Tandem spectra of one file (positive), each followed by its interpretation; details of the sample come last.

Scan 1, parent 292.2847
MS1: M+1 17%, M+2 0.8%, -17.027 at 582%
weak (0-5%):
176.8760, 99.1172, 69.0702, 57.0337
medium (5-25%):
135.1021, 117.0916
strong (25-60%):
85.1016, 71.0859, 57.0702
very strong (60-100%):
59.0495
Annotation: Ion C16H38NO3+, likely [M+NH4]+ of C16H34O3; structure open. (p = 0.95). Retention 10.6 min. Energy setting: 35.
Peak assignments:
  m/z 57.0702 C4H9+
  m/z 59.0495 C3H7O+
  m/z 71.0859 C5H11+
  m/z 85.1016 C6H13+
  m/z 117.0916 C6H13O2+ (loss of C10H25NO)
  m/z 135.1021 C6H15O3+ (loss of C10H23N)

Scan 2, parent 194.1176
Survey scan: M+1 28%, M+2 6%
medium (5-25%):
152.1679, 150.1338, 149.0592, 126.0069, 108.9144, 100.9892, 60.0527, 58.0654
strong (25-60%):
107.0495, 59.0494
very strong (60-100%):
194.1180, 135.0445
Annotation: Ion formula C11H16NO2+; adduct and structure open. (p = 1.00). Retention 10.6 min. Energy setting: 35.
Peak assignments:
  m/z 58.0654 C3H8N+ (loss of C8H8O2)
  m/z 59.0494 C3H7O+ (loss of C8H9NO)
  m/z 107.0495 C7H7O+ (loss of C4H9NO)
  m/z 135.0445 C8H7O2+ (loss of C3H9N)
  m/z 194.1180 precursor
Structure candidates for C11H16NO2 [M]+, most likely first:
  (4-carboxyphenyl)methyl-trimethylazanium, C[N+](C)(C)Cc1ccc(C(=O)O)cc1: 0.33
  other: 0.67

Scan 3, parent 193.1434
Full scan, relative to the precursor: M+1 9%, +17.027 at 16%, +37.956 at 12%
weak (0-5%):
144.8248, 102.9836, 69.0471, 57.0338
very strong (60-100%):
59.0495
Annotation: Ion formula C9H21O4+; adduct and structure open. (p = 0.98). Retention 10.7 min. Energy setting: 35.
Peak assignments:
  m/z 57.0338 C3H5O+ (loss of C6H16O3)
  m/z 59.0495 C3H7O+ (loss of C6H14O3)
Structure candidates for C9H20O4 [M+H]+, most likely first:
  2-[2-(2-hydroxypropoxy)propoxy]propan-1-ol, CC(O)COC(C)COC(C)CO: 0.30
  3-[3-(3-hydroxypropoxy)propoxy]propan-1-ol, OCCCOCCCOCCCO: 0.10
  CC(CO)OCCCOCCCO (in silico): 0.03
  other: 0.57

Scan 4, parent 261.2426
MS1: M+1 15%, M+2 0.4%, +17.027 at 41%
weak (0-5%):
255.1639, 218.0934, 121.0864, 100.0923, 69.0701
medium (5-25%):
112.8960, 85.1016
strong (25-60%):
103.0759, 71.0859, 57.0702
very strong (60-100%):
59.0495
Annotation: Ion C15H33O3+, likely [M+H]+ of C15H32O3; structure open. Likely class: Organooxygen compounds. (p = 0.97). Retention 10.7 min. Energy setting: 35.
Peak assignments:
  m/z 57.0702 C4H9+
  m/z 59.0495 C3H7O+
  m/z 71.0859 C5H11+ (loss of C10H22O3)
  m/z 85.1016 C6H13+ (loss of C9H20O3)
  m/z 103.0759 C5H11O2+ (loss of C10H22O)
  m/z 121.0864 C5H13O3+ (loss of C10H20)
Structure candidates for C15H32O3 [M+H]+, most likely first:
  1-[2-(2-methoxyethoxy)ethoxy]decane, CCCCCCCCCCOCCOCCOC: 0.45
  other: 0.55

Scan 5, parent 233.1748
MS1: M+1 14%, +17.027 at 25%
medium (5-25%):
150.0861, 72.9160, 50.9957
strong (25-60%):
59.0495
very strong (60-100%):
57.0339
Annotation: Ion formula C12H25O4+; adduct and structure open. (p = 0.98). Retention 10.7 min. Energy setting: 35.
Peak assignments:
  m/z 57.0339 C3H5O+ (loss of C9H20O3)
  m/z 59.0495 C3H7O+ (loss of C9H18O3)

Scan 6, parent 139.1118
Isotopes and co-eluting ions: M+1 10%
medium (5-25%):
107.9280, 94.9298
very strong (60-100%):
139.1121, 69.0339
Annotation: Ion formula C9H15O+; adduct and structure open. (p = 1.00). Retention 10.6 min. Energy setting: 35.
Peak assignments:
  m/z 69.0339 C4H5O+ (loss of C5H10)
  m/z 139.1121 precursor
Structure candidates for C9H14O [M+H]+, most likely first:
  Isophorone, CC1=CC(=O)CC(C)(C)C1: 0.37
  other: 0.63

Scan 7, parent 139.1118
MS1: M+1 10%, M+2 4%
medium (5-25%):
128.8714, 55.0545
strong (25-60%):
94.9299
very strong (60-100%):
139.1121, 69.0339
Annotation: Ion formula C9H15O+; adduct and structure open. (p = 0.99). Retention 10.7 min. Energy setting: 35.
Peak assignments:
  m/z 55.0545 C4H7+ (loss of C5H8O)
  m/z 69.0339 C4H5O+ (loss of C5H10)
  m/z 139.1121 precursor
Structure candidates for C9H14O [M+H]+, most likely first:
  Nona-2,5-dien-4-one, CC=CC(=O)C=CCCC: 0.10
  cyclopropyl-(1-ethylcyclopropyl)methanone, CCC1(C(=O)C2CC2)CC1: 0.04
  1-(2,2-dimethylcyclopropyl)-2-methylprop-2-en-1-one, C=C(C)C(=O)C1CC1(C)C: 0.03
  other: 0.83

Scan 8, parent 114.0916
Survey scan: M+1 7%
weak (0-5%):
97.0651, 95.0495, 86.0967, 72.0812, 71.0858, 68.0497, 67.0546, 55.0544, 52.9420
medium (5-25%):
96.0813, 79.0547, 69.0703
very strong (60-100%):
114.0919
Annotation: Ion formula C6H12NO+; adduct and structure open. (p = 1.00). Retention 10.7 min. Energy setting: 35.
Peak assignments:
  m/z 55.0544 C4H7+ (loss of C2H5NO)
  m/z 67.0546 C5H7+ (loss of CH5NO)
  m/z 68.0497 C4H6N+ (loss of C2H6O)
  m/z 69.0703 C5H9+ (loss of CH3NO)
  m/z 71.0858 C5H11+ (loss of HNCO)
  m/z 72.0812 C4H10N+ (loss of C2H2O)
  m/z 79.0547 C6H7+ (loss of H2O + NH3)
  m/z 86.0967 C5H12N+ (loss of CO)
  m/z 96.0813 C6H10N+ (loss of H2O)
  m/z 97.0651 C6H9O+ (loss of NH3)
  m/z 114.0919 precursor

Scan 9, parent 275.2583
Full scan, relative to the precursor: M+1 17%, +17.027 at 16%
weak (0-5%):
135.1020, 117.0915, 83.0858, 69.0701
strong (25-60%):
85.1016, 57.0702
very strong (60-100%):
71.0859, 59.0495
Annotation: Ion C16H35O3+, likely [M+H]+ of C16H34O3; structure open. (p = 0.99). Retention 10.7 min. Energy setting: 35.
Peak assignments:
  m/z 57.0702 C4H9+
  m/z 59.0495 C3H7O+
  m/z 69.0701 C5H9+
  m/z 71.0859 C5H11+
  m/z 85.1016 C6H13+ (loss of C10H22O3)
Structure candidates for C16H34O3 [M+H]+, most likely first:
  1-(1-decoxypropan-2-yloxy)propan-2-ol, CCCCCCCCCCOCC(C)OCC(C)O: 0.11
  CC(C)CCCC(C)CCOCC(C)OCC(C)O (in silico): 0.08
  other: 0.81

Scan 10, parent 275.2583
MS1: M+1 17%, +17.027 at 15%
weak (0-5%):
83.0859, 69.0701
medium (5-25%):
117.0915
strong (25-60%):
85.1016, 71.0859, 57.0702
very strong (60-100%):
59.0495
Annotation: Ion C16H35O3+, likely [M+H]+ of C16H34O3; structure open. (p = 0.99). Retention 10.7 min. Energy setting: 35.
Peak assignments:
  m/z 57.0702 C4H9+
  m/z 59.0495 C3H7O+
  m/z 69.0701 C5H9+
  m/z 71.0859 C5H11+
  m/z 85.1016 C6H13+ (loss of C10H22O3)
  m/z 117.0915 C6H13O2+ (loss of C10H22O)
Structure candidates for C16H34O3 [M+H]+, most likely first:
  1-(1-decoxypropan-2-yloxy)propan-2-ol, CCCCCCCCCCOCC(C)OCC(C)O: 0.11
  CC(C)CCCC(C)CCOCC(C)OCC(C)O (in silico): 0.08
  other: 0.81

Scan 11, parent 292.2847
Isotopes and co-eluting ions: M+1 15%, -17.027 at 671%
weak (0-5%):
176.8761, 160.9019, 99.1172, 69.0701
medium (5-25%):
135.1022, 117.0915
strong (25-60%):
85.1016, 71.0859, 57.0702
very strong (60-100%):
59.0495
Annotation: Ion C16H38NO3+, likely [M+NH4]+ of C16H34O3; structure open. (p = 0.95). Retention 10.7 min. Energy setting: 35.
Peak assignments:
  m/z 57.0702 C4H9+
  m/z 59.0495 C3H7O+
  m/z 69.0701 C5H9+
  m/z 71.0859 C5H11+
  m/z 85.1016 C6H13+
  m/z 117.0915 C6H13O2+ (loss of C10H25NO)
  m/z 135.1022 C6H15O3+ (loss of C10H23N)

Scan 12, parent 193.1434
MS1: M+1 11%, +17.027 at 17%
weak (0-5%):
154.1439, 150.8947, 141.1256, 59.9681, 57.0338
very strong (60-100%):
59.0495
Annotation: Ion formula C9H21O4+; adduct and structure open. (p = 0.95). Retention 10.6 min. Energy setting: 35.
Peak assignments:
  m/z 59.0495 C3H7O+ (loss of C6H14O3)
Structure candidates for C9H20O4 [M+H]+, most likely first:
  3-[3-(3-hydroxypropoxy)propoxy]propan-1-ol, OCCCOCCCOCCCO: 0.14
  CC(CO)OCCCOCCCO (in silico): 0.05
  CCOCCC(OCC)OCCO (in silico): 0.04
  2-[2-(1-hydroxypropan-2-yloxy)propoxy]propan-1-ol, CC(CO)OCC(C)OC(C)CO: 0.03
  other: 0.74

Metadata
Source: Vibrio cholerae
Acquired on: Thermo Fusion Orbitrap
Study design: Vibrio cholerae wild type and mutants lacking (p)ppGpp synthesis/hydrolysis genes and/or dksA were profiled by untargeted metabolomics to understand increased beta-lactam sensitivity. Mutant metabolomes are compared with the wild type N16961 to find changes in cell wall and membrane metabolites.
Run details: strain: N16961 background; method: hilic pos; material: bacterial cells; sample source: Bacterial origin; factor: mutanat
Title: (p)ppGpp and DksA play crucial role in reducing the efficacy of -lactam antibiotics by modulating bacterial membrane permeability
